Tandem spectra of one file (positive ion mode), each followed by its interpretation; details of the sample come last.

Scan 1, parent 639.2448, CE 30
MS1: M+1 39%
639.2441 <1000>[C35H35N4O8+ precursor] 552.2366 <416> 579.2220 <242>[C33H31N4O6+ (C2H4O2 lost)] 621.2348 <220>[C35H33N4O7+ (H2O lost)] 517.2233 <192> 535.2339 <183> 561.2133 <112>[C33H29N4O5+ (C2H6O3 lost)] 580.2278 <87> 479.2060 <74> 595.2553 <73>[C34H35N4O6+ (CO2 lost)] 551.2285 <72>[C32H31N4O5+ (C3H4O3 lost)] 507.2423 <71>[C33H33NO4+•] 480.2127 <70>[C26H30N3O6+ (C9H5NO2 lost)] 465.1914 <70> 553.2411 <69> 508.2473 <60>[C33H34NO4+ (C2HN3O4 lost)] 537.2126 <56>[C31H29N4O5+ (C4H6O3 lost)] 71.0285 <45> 622.2387 <44> 506.1914 <44>[C27H28N3O7+ (C8H7NO lost)] 536.2380 <44> 518.2281 <42>
Annotation: C35H35N4O8+; most likely C35H34N4O8 as [M+H]+. No structure assigned. Class: Tetrapyrroles and derivatives. RT = 281 s

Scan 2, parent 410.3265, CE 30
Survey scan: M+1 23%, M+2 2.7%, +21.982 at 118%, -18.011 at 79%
86.0964 <1000>[C5H12N+] 132.1019 <967>[C6H14NO2+] 84.0807 <490>[C5H10N+] 95.0854 <160>[C7H11+] 81.0698 <123>[C6H9+] 109.1010 <111>[C8H13+] 121.1012 <111>[C9H13+] 150.0587 <109> 147.1160 <108>[C11H15+] 117.0695 <97>[C9H9+] 135.1166 <96>[C10H15+] 107.0856 <96>[C8H11+] 69.0699 <94>[C5H9+] 93.0697 <85>[C7H9+] 261.2204 <83>[C18H29O+ (C6H15NO3 lost)] 105.0697 <82>[C8H9+] 67.0542 <80>[C5H7+] 119.0854 <71>[C9H11+] 346.3119 <69>[C23H40NO+ (CH2O2 + H2O lost)] 145.1014 <61>[C11H13+] 159.1168 <58>[C12H15+] 130.0861 <58>[C6H12NO2+]
Annotation: The ion is C24H44NO4+. Class: Carboxylic acids and derivatives. RT = 282 s

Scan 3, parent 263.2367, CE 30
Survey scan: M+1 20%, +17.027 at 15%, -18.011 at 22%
263.2370 <1000>[C18H31O+ precursor] 245.2265 <506>[C18H29+ (H2O lost)] 95.0855 <404>[C7H11+ (C11H20O lost)] 81.0699 <362>[C6H9+ (C12H22O lost)] 109.1012 <314>[C8H13+ (C10H18O lost)] 67.0543 <193>[C5H7+ (C13H24O lost)] 123.1169 <170>[C9H15+ (C9H16O lost)] 121.1012 <121>[C9H13+ (C9H18O lost)] 133.1013 <114>[C10H13+ (C8H18O lost)] 161.1325 <113>[C12H17+ (C6H14O lost)] 135.1168 <109>[C10H15+ (C8H16O lost)] 147.1170 <108>[C11H15+ (C7H16O lost)] 149.1324 <105>[C11H17+ (C7H14O lost)] 57.0699 <91>[C4H9+] 93.0698 <91>[C7H9+ (C11H22O lost)] 119.0856 <86>[C9H11+ (C9H20O lost)] 163.1484 <83>[C12H19+ (C6H12O lost)] 107.0856 <76>[C8H11+ (C10H20O lost)] 137.1326 <75>[C10H17+ (C8H14O lost)] 175.1483 <73>[C13H19+ (C5H12O lost)] 69.0699 <72>[C5H9+ (C13H22O lost)] 165.1640 <71>[C12H21+ (C6H10O lost)]
Annotation: The ion is C18H31O+. Class: Fatty Acyls. RT = 280 s

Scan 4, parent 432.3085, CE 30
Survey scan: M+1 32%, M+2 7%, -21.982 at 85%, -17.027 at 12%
432.3085 <1000>[C24H43NNaO4+ precursor] 319.2246 <60>[C18H32NaO3+ (C6H11NO lost)] 414.2982 <21>[C24H41NNaO3+ (H2O lost)] 165.0910 <20>[C10H13O2+] 154.0841 <18>[C6H13NNaO2+] 166.0951 <18> 167.0706 <18>[C9H11O3+] 322.1990 <15>[C16H29NNaO4+ (C8H14 lost)] 300.2269 <11> 105.0697 <10>[C8H9+] 57.0698 <9>[C4H9+] 320.2272 <7> 301.2161 <6> 71.0855 <6>[C5H11+] 81.0699 <6>[C6H9+] 167.0970 <5> 95.0856 <5>[C7H11+] 69.0698 <5>[C5H9+]
Annotation: C24H43NNaO4+; most likely C24H43NO4 as [M+Na]+. No structure assigned. Class: Carboxylic acids and derivatives. This ion alone may not settle the call. RT = 282 s

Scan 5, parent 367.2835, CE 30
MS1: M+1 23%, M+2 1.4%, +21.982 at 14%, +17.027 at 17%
349.2739 <1000>[C22H37O3+ (H2O lost)] 367.2821 <699>[C22H39O4+ precursor] 331.2633 <423>[C22H35O2+ (2 H2O lost)] 179.1431 <172>[C12H19O+ (C10H20O3 lost)] 303.2683 <129>[C21H35O+ (CH2O2 + H2O lost)] 350.2775 <123> 293.2112 <119>[C18H29O3+ (C4H10O lost)] 251.2004 <93>[C16H27O2+ (C6H12O2 lost)] 71.0856 <86> 99.0804 <84>[C6H11O+] 321.2792 <80>[C21H37O2+ (CH2O2 lost)] 95.0856 <62>[C7H11+] 293.2816 <55> 133.1011 <54>[C10H13+] 332.2665 <53> 81.0699 <52>[C6H9+] 69.0699 <44> 123.0806 <43> 107.0856 <33>[C8H11+] 153.1271 <32>[C10H17O+] 109.1014 <31>[C8H13+] 83.0854 <30>[C6H11+]
Annotation: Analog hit: FA 18:2;O | [M+H]+ | delta +70.0419 | +C4H6O. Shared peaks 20, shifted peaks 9. Ion C22H39O4+, neutral C22H38O4. The formula is firmer than the structure. RT = 280 s

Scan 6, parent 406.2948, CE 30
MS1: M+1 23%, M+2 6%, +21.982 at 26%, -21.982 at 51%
86.0964 <1000>[C5H12N+] 219.1743 <639>[C15H23O+ (C9H17NO3 lost)] 132.1019 <480>[C6H14NO2+] 387.2505 <271> 388.2508 <235> 275.2007 <187>[C18H27O2+ (C6H13NO2 lost)] 389.2657 <178> 360.2904 <159>[C23H38NO2+ (CH2O2 lost)] 119.0854 <84>[C9H11+] 133.1012 <66>[C10H13+] 81.0698 <65>[C6H9+] 107.0857 <64>[C8H11+] 95.0855 <62>[C7H11+] 121.1009 <62>[C9H13+] 105.0697 <61>[C8H9+] 220.1772 <55> 91.0542 <54>[C7H7+] 57.0335 <54>[C3H5O+] 120.0805 <54>[C8H10N+] 406.2960 <54>[C24H40NO4+ precursor] 304.2645 <53>[C20H34NO+ (C4H6O3 lost)] 159.1169 <53>[C12H15+]
Annotation: The ion is C24H40NO4+. Class: Carboxylic acids and derivatives. RT = 276 s

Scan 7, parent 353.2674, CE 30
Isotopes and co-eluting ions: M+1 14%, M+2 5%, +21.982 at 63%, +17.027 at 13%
353.2664 <1000>[C21H37O4+ precursor] 335.2570 <54>[C21H35O3+ (H2O lost)] 81.0699 <52>[C6H9+] 95.0854 <50>[C7H11+] 277.2155 <45>[C18H29O2+ (C3H8O2 lost)] 109.1012 <37>[C8H13+] 67.0542 <34>[C5H7+] 103.0753 <29>[C5H11O2+] 69.0699 <23>[C5H9+] 93.0698 <22>[C7H9+] 121.1010 <21>[C9H13+] 107.0854 <20>[C8H11+] 151.1122 <20>[C10H15O+] 123.1169 <18>[C9H15+] 133.1013 <18>[C10H13+] 261.2213 <17>[C18H29O+ (C3H8O3 lost)] 71.0856 <17>[C5H11+] 147.1171 <16>[C11H15+] 83.0854 <16>[C6H11+] 135.1169 <15>[C10H15+] 105.0699 <14>[C8H9+] 79.0543 <14>[C6H7+]
Annotation: Best formula C21H36O4 as [M+H]+; not identified further. RT = 278 s

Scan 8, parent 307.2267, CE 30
219.1743 <1000>[C15H23O+ (C4H8O2 lost)] 95.0854 <525>[C7H11+] 81.0698 <503>[C6H9+] 109.1011 <426>[C8H13+ (C11H18O3 lost)] 67.0542 <324>[C5H7+] 275.2007 <276>[C18H27O2+ (CH4O lost)] 57.0335 <240>[C3H5O+] 123.1167 <212>[C9H15+ (C10H16O3 lost)] 119.0855 <129>[C9H11+ (C10H20O3 lost)] 93.0698 <126>[C7H9+] 121.1011 <125>[C9H13+ (C10H18O3 lost)] 107.0855 <118>[C8H11+] 261.2209 <111>[C18H29O+ (CH2O2 lost)] 133.1011 <111>[C10H13+ (C9H18O3 lost)] 220.1774 <91> 69.0699 <88>[C5H9+] 159.1167 <87>[C12H15+ (C7H16O3 lost)] 203.1431 <87>[C14H19O+ (C5H12O2 lost)] 105.0698 <86>[C8H9+] 135.1167 <86>[C10H15+ (C9H16O3 lost)] 147.1169 <85>[C11H15+ (C8H16O3 lost)] 131.0855 <85>[C10H11+ (C9H20O3 lost)]
Annotation: The ion is C19H31O3+. RT = 279 s

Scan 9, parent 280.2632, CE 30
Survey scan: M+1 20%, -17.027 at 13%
95.0855 <1000>[C7H11+ (C11H23NO lost)] 81.0699 <959>[C6H9+ (C12H25NO lost)] 109.1012 <877>[C8H13+ (C10H21NO lost)] 67.0543 <693>[C5H7+] 123.1169 <464>[C9H15+ (C9H19NO lost)] 280.2648 <217>[C18H34NO+ precursor] 263.2370 <213>[C18H31O+ (NH3 lost)] 69.0699 <194>[C5H9+] 83.0856 <181>[C6H11+ (C12H23NO lost)] 245.2265 <171>[C18H29+ (H2O + NH3 lost)] 96.0889 <152> 110.1046 <150> 137.1326 <128>[C10H17+ (C8H17NO lost)] 97.1012 <128>[C7H13+ (C11H21NO lost)] 121.1013 <125>[C9H13+ (C9H21NO lost)] 82.0732 <108> 133.1012 <107>[C10H13+ (C8H21NO lost)] 107.0856 <102>[C8H11+ (C10H23NO lost)] 135.1169 <98>[C10H15+ (C8H19NO lost)] 124.1204 <96> 55.0544 <95>[C4H7+] 93.0700 <88>[C7H9+ (C11H25NO lost)]
Annotation: The ion is C18H34NO+. Class: Fatty Acyls. RT = 273 s

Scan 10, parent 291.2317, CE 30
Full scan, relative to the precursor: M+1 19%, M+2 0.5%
291.2319 <1000>[C19H31O2+ precursor] 135.1168 <611>[C10H15+ (C9H16O2 lost)] 93.0698 <449>[C7H9+ (C12H22O2 lost)] 121.1011 <444>[C9H13+ (C10H18O2 lost)] 149.1324 <418>[C11H17+ (C8H14O2 lost)] 107.0855 <367>[C8H11+ (C11H20O2 lost)] 81.0698 <262>[C6H9+] 95.0855 <234>[C7H11+ (C12H20O2 lost)] 79.0542 <223>[C6H7+] 67.0542 <158>[C5H7+] 109.1011 <131>[C8H13+ (C11H18O2 lost)] 133.1012 <122>[C10H13+ (C9H18O2 lost)] 163.1481 <121>[C12H19+ (C7H12O2 lost)] 259.2059 <118>[C18H27O+ (CH4O lost)] 147.1168 <116>[C11H15+ (C8H16O2 lost)] 161.1326 <105>[C12H17+ (C7H14O2 lost)] 119.0855 <98>[C9H11+ (C10H20O2 lost)] 69.0699 <96>[C5H9+] 105.0698 <71>[C8H9+ (C11H22O2 lost)] 175.1480 <67>[C13H19+ (C6H12O2 lost)] 55.0543 <66>[C4H7+] 83.0856 <62>[C6H11+]
Annotation: The ion is C19H31O2+. Class: Fatty Acyls. RT = 279 s

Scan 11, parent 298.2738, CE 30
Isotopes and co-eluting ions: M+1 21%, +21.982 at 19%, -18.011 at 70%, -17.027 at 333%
81.0699 <1000>[C6H9+] 95.0855 <954>[C7H11+] 279.2317 <939> 69.0699 <777>[C5H9+] 280.2647 <722>[C18H34NO+ (H2O lost)] 109.1011 <650>[C8H13+ (C10H23NO2 lost)] 83.0855 <572>[C6H11+] 67.0542 <566>[C5H7+] 263.2369 <555>[C18H31O+ (H2O + NH3 lost)] 298.2753 <531>[C18H36NO2+ precursor] 71.0855 <502>[C5H11+] 280.2340 <501> 97.1011 <484>[C7H13+] 183.1381 <444>[C11H19O2+ (C7H17N lost)] 139.1118 <409>[C9H15O+ (C9H21NO lost)] 121.1011 <406>[C9H13+ (C9H23NO2 lost)] 245.2265 <395>[C18H29+ (2 H2O + NH3 lost)] 123.1168 <340>[C9H15+ (C9H21NO2 lost)] 57.0699 <315>[C4H9+] 135.1168 <307>[C10H15+ (C8H21NO2 lost)] 107.0855 <295>[C8H11+ (C10H25NO2 lost)] 147.1170 <295>[C11H15+ (C7H21NO2 lost)]
Annotation: The ion is C18H36NO2+. RT = 284 s

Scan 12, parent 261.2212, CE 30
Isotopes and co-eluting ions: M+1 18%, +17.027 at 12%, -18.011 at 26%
261.2210 <1000>[C18H29O+ precursor] 243.2107 <506>[C18H27+ (H2O lost)] 121.1011 <243>[C9H13+ (C9H16O lost)] 135.1168 <232>[C10H15+ (C8H14O lost)] 107.0855 <167>[C8H11+ (C10H18O lost)] 93.0698 <159>[C7H9+ (C11H20O lost)] 81.0698 <156>[C6H9+ (C12H20O lost)] 149.1325 <155>[C11H17+ (C7H12O lost)] 95.0855 <148>[C7H11+ (C11H18O lost)] 163.1481 <117>[C12H19+ (C6H10O lost)] 147.1168 <111>[C11H15+ (C7H14O lost)] 145.1012 <107>[C11H13+ (C7H16O lost)] 159.1168 <104>[C12H15+ (C6H14O lost)] 161.1324 <102>[C12H17+ (C6H12O lost)] 173.1325 <101>[C13H17+ (C5H12O lost)] 109.1011 <95>[C8H13+ (C10H16O lost)] 67.0542 <92>[C5H7+ (C13H22O lost)] 133.1012 <91>[C10H13+ (C8H16O lost)] 131.0856 <89>[C10H11+ (C8H18O lost)] 119.0854 <88>[C9H11+ (C9H18O lost)] 79.0542 <84>[C6H7+ (C12H22O lost)] 187.1482 <78>[C14H19+ (C4H10O lost)]
Annotation: The ion is C18H29O+. Class: Fatty Acyls. RT = 274 s

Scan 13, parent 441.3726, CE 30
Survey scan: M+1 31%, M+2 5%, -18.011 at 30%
95.0855 <1000>[C7H11+] 423.3637 <724>[C30H47O+ (H2O lost)] 441.3777 <666>[C30H49O2+ precursor] 109.1011 <527>[C8H13+] 203.1793 <509>[C15H23+] 135.1168 <479>[C10H15+] 163.1482 <409>[C12H19+] 149.1324 <408>[C11H17+] 229.1948 <400>[C17H25+] 121.1011 <375>[C9H13+] 107.0855 <375>[C8H11+] 161.1325 <352>[C12H17+] 177.1636 <328>[C13H21+] 175.1480 <324>[C13H19+] 81.0699 <323>[C6H9+] 189.1637 <319>[C14H21+] 133.1011 <291>[C10H13+] 111.0804 <291>[C7H11O+] 247.2055 <290>[C17H27O+ (C13H22O lost)] 215.1793 <280>[C16H23+] 123.1168 <270>[C9H15+] 201.1638 <253>[C15H21+]
Annotation: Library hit: Soyaspongenol C; C30H48O2; [M+H]+; CC1(C)C=CC2(C)CCC3(C)C(=CCC4C5(C)CCC(O)C(C)(CO)C5CCC43C)C2C1. Class: Lipids and lipid-like molecules / Prenol lipids. RT = 285 s

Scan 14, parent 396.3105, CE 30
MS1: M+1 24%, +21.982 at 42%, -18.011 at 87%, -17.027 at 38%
121.0648 <1000>[C8H9O+] 72.0808 <801>[C4H10N+] 118.0862 <799>[C5H12NO2+] 105.0696 <292>[C8H9+] 133.0609 <246> 95.0857 <237>[C7H11+] 81.0698 <218>[C6H9+] 361.2350 <168> 88.0392 <161> 93.0699 <141>[C7H9+] 121.1010 <117>[C9H13+] 69.0699 <113>[C5H9+] 107.0853 <108>[C8H11+] 109.1009 <107>[C8H13+] 135.1170 <95>[C10H15+] 119.0862 <92>[C9H11+] 67.0543 <91>[C5H7+] 87.0553 <81> 147.1169 <73>[C11H15+] 83.0855 <71>[C6H11+] 149.1323 <68>[C11H17+] 120.0653 <68>
Annotation: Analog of FA 16:1 amide of norvaline; mass difference +42.0106, +C2H2O. (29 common, 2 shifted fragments) Likely C23H41NO4, observed as [M+H]+. The link is tentative. RT = 279 s

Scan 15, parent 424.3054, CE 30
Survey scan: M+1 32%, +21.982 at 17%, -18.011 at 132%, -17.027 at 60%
256.1907 <1000>[C14H26NO3+ (C10H16O2 lost)] 424.3069 <880>[C24H42NO5+ precursor] 212.1645 <633>[C12H22NO2+] 238.1803 <312>[C14H24NO2+ (C10H18O3 lost)] 166.1589 <74>[C11H20N+] 86.0601 <66>[C4H8NO+] 95.0855 <64>[C7H11+] 406.2973 <62> 331.2635 <60>[C22H35O2+ (C2H7NO3 lost)] 179.1429 <52>[C12H19O+] 169.1220 <51>[C10H17O2+] 81.0699 <47>[C6H9+] 213.1671 <45> 109.1012 <43>[C8H13+] 257.1941 <42> 121.1011 <41>[C9H13+] 135.1169 <40>[C10H15+] 363.2524 <38> 166.0862 <34> 194.1539 <33> 149.1319 <33> 332.2665 <32>
Annotation: Tentative composition C24H42NO5+. RT = 277 s

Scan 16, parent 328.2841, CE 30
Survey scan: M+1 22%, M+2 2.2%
74.0601 <1000>[C3H8NO+] 328.2849 <165>[C19H38NO3+ precursor] 60.0443 <66>[C2H6NO+] 280.2634 <29> 310.2759 <25> 69.0700 <23>[C5H9+] 245.2267 <21> 95.0857 <21>[C7H11+] 81.0699 <20>[C6H9+] 83.0856 <19>[C6H11+] 109.1010 <19>[C8H13+] 67.0542 <18>[C5H7+] 298.2745 <18> 292.2644 <16>[C19H34NO+ (2 H2O lost)] 121.1013 <16>[C9H13+] 56.0496 <14>[C3H6N+] 97.1013 <14>[C7H13+] 263.2373 <14> 264.2414 <13> 72.0443 <13> 57.0698 <13>[C4H9+] 133.1010 <12>
Annotation: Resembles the [M+H]+ spectrum of 3-hydroxyhexadecanoyl serine (CCCCCCCCCCCCCC(O)CC(=O)NC(CO)C(=O)O, m/z 360.2744); the precursor differs by -O2. (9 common, 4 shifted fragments) Formula C19H37NO3, [M+H]+. Reads as two oxygens fewer. The link is tentative. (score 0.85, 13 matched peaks). RT = 280 s

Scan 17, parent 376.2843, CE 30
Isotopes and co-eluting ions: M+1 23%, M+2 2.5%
118.0862 <1000>[C5H12NO2+] 72.0808 <852>[C4H10N+] 376.2897 <387> 259.2057 <287>[C18H27O+ (C5H11NO2 lost)] 161.1325 <122>[C12H17+] 241.1953 <110>[C18H25+ (C5H13NO3 lost)] 147.1170 <95>[C11H15+] 330.2794 <89>[C22H36NO+ (CH2O2 lost)] 175.1481 <81>[C13H19+] 133.1014 <70>[C10H13+] 119.0851 <66>[C9H11+] 105.0698 <65>[C8H9+] 135.1166 <63>[C10H15+] 149.1327 <57>[C11H17+] 107.0856 <43>[C8H11+] 121.1013 <43>[C9H13+] 55.0543 <42>[C4H7+] 159.1174 <40>[C12H15+] 93.0697 <39>[C7H9+] 95.0854 <38>[C7H11+] 317.2076 <36> 81.0697 <33>[C6H9+]
Annotation: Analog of FA 18:4 amide of leucine; mass difference -14.0157, -CH2. 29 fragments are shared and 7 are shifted. That gives C23H37NO3 ([M+H]+). Most simply one CH2 fewer (demethylated form or lower homolog), position undetermined. RT = 273 s

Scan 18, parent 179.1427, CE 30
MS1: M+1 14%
179.1430 <1000>[C12H19O+ precursor] 81.0698 <386>[C6H9+ (C6H10O lost)] 95.0854 <336>[C7H11+ (C5H8O lost)] 67.0542 <300>[C5H7+ (C7H12O lost)] 79.0542 <224>[C6H7+ (C6H12O lost)] 161.1325 <224>[C12H17+ (H2O lost)] 119.0855 <188>[C9H11+ (C3H8O lost)] 91.0541 <175>[C7H7+ (C5H12O lost)] 97.0647 <169>[C6H9O+ (C6H10 lost)] 93.0698 <165>[C7H9+ (C5H10O lost)] 133.1011 <155>[C10H13+ (C2H6O lost)] 83.0491 <139>[C5H7O+ (C7H12 lost)] 105.0698 <123>[C8H9+ (C4H10O lost)] 55.0543 <92>[C4H7+ (C8H12O lost)] 83.0855 <89>[C6H11+ (C6H8O lost)] 109.1011 <72>[C8H13+ (C4H6O lost)] 113.0959 <65>[C7H13O+ (C5H6 lost)] 69.0699 <65>[C5H9+ (C7H10O lost)] 135.1167 <58>[C10H15+ (C2H4O lost)] 81.0335 <58>[C5H5O+ (C7H14 lost)] 107.0854 <57>[C8H11+ (C4H8O lost)] 121.1010 <55>[C9H13+ (C3H6O lost)]
Annotation: The ion is C12H19O+. RT = 275 s

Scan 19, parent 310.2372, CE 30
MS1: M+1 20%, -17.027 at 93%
292.2273 <1000>[C18H30NO2+ (H2O lost)] 150.1277 <564>[C10H16N+ (C8H16O3 lost)] 81.0698 <404>[C6H9+] 67.0542 <384>[C5H7+] 222.1488 <341>[C13H20NO2+ (C5H12O lost)] 204.1382 <317> 310.2367 <316>[C18H32NO3+ precursor] 95.0854 <262>[C7H11+] 176.1432 <230>[C12H18N+ (C6H14O3 lost)] 83.0855 <209>[C6H11+] 69.0699 <195>[C5H9+] 55.0543 <192>[C4H7+] 109.1011 <172>[C8H13+] 97.1011 <162>[C7H13+] 93.0698 <158>[C7H9+] 107.0854 <120>[C8H11+] 274.2173 <116>[C18H28NO+ (2 H2O lost)] 159.1168 <115>[C12H15+ (C6H17NO3 lost)] 79.0542 <109>[C6H7+] 279.2317 <108> 125.0961 <107>[C8H13O+ (C10H19NO2 lost)] 117.0700 <106>[C9H9+ (C9H23NO3 lost)]
Annotation: The ion is C18H32NO3+. RT = 277 s

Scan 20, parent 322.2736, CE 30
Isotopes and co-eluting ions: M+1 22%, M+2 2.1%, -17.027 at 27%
62.0600 <1000>[C2H8NO+] 322.2753 <244>[C20H36NO2+ precursor] 81.0699 <89>[C6H9+] 95.0855 <85>[C7H11+] 261.2215 <61>[C18H29O+ (C2H7NO lost)] 67.0543 <59>[C5H7+] 109.1012 <55>[C8H13+] 93.0699 <42>[C7H9+] 121.1012 <38> 243.2112 <37> 107.0855 <36> 304.2648 <36> 135.1170 <34> 123.1166 <32> 305.2479 <30> 149.1324 <28> 79.0542 <25> 69.0699 <23> 163.1482 <21> 133.1015 <20> 83.0854 <18> 177.1635 <17>
Annotation: The ion is C20H36NO2+. Class: Organonitrogen compounds. RT = 284 s

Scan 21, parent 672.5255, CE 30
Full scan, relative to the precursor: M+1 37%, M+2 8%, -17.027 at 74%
173.1536 <1000>[C10H21O2+] 115.1118 <565>[C7H15O+] 117.0910 <332>[C6H13O2+] 231.1956 <147>[C13H27O3+] 101.0960 <98>[C6H13O+] 175.1325 <77>[C9H19O3+] 174.1567 <53> 333.2038 <52> 233.1745 <43>[C12H25O4+] 81.0701 <35> 97.1014 <32> 89.0597 <31> 107.0858 <30> 133.1015 <30> 99.0809 <29> 538.4090 <28> 159.1382 <28> 115.0756 <26> 133.0863 <25> 351.2148 <23> 95.0855 <22> 116.1150 <21>
Annotation: C34H74NO11+; most likely C34H70O11 as [M+NH4]+. No structure assigned. Class: Organooxygen compounds. RT = 282 s.
Chance of each structure for C34H70O11 [M+NH4]+: CCCCOC(C)COC(C)COC(C)COC(C)COC(C)COC(C)COC(C)COC(C)COC(C)COC(C)CO (0.15) | CCCCOCC(C)OCC(C)OCC(C)OCC(C)OCC(C)OCC(C)OCC(C)OCC(C)OCC(C)OCC(C)O (in silico) (0.12) | other (0.73)

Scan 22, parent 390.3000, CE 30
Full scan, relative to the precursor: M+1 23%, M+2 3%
132.1019 <1000>[C6H14NO2+] 86.0964 <926>[C5H12N+] 390.3038 <334>[C24H40NO3+ precursor] 259.2056 <258>[C18H27O+ (C6H13NO2 lost)] 161.1324 <108>[C12H17+] 241.1952 <96>[C18H25+ (C6H15NO3 lost)] 175.1480 <94>[C13H19+] 344.2954 <92>[C23H38NO+ (CH2O2 lost)] 147.1168 <91>[C11H15+] 133.1014 <71>[C10H13+] 119.0855 <58>[C9H11+] 135.1168 <53>[C10H15+] 149.1324 <46>[C11H17+] 121.1011 <44>[C9H13+] 93.0698 <42>[C7H9+] 159.1171 <41>[C12H15+] 107.0855 <35>[C8H11+] 81.0699 <34>[C6H9+] 105.0698 <29>[C8H9+] 173.1323 <29>[C13H17+] 185.1328 <28>[C14H17+] 145.1008 <28>[C11H13+]
Annotation: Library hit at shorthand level: FA 18:4 amide of leucine | C24H39NO3 | [M+H]+. Compound class: N-acyl amide. RT = 276 s

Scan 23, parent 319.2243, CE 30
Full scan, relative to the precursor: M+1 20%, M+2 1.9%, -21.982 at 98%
319.2242 <1000>[C18H32NaO3+ precursor] 81.0698 <29>[C6H9+] 275.1999 <21> 95.0854 <20>[C7H11+] 177.0909 <17> 60.0444 <17> 149.0962 <16>[C10H13O+ (C8H19NaO2 lost)] 121.1011 <15>[C9H13+ (C9H19NaO3 lost)] 247.2059 <15>[C17H27O+ (CH5NaO2 lost)] 93.0696 <15>[C7H9+] 107.0853 <14>[C8H11+] 131.0857 <13>[C10H11+ (C8H21NaO3 lost)] 135.0808 <13>[C9H11O+ (C9H21NaO2 lost)] 67.0543 <11>[C5H7+] 293.2108 <11> 303.2307 <11> 133.0648 <10>[C9H9O+ (C9H23NaO2 lost)] 109.1013 <10>[C8H13+] 273.1857 <9> 145.1017 <8>[C11H13+ (C7H19NaO3 lost)] 69.0700 <8>[C5H9+] 147.1171 <7>[C11H15+ (C7H17NaO3 lost)]
Annotation: The ion is C18H32NaO3+. This ion alone may not settle the call. RT = 280 s

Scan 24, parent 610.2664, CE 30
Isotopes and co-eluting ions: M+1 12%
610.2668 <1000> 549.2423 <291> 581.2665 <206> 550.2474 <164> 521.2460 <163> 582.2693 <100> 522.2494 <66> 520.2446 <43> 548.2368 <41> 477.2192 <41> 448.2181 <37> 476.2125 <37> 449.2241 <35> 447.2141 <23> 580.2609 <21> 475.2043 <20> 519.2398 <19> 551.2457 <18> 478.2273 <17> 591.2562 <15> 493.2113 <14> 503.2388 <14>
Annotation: No confident match or formula. RT = 283 s

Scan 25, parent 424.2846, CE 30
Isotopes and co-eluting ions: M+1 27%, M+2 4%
166.0863 <1000>[C9H12NO2+] 120.0807 <821>[C8H10N+] 167.0897 <220> 259.2059 <155>[C18H27O+ (C9H11NO2 lost)] 121.0844 <138> 424.2830 <119>[C27H38NO3+ precursor] 161.1326 <107>[C12H17+] 260.2091 <93> 175.1482 <73>[C13H19+] 241.1955 <71>[C18H25+ (C9H13NO3 lost)] 147.1169 <71>[C11H15+] 95.0854 <69>[C7H11+] 133.1012 <65>[C10H13+] 135.1169 <64>[C10H15+] 81.0698 <59>[C6H9+] 119.0856 <57>[C9H11+] 149.1324 <48>[C11H17+] 121.1009 <46>[C9H13+] 107.0855 <46>[C8H11+] 105.0698 <45>[C8H9+] 109.1013 <44>[C8H13+] 93.0698 <38>
Annotation: C27H38NO3+; most likely C27H37NO3 as [M+H]+. No structure assigned. Class: Carboxylic acids and derivatives. RT = 284 s

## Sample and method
Organism: Medicago sativa (alfalfa silage)
MS platform: Thermo Orbitrap Exploris 120
Sample metadata: material: alfalfa silage; treatment: Lactiplantibacillus plantarum BX62 inoculation; method: positive mode; factor: BX62 inoculation; sample source: BX62 Silage; chromatography: Reversed phase; Phenomenex Kinetex HILIC (50 x 2.1 mm, 2.6 μm)
Project: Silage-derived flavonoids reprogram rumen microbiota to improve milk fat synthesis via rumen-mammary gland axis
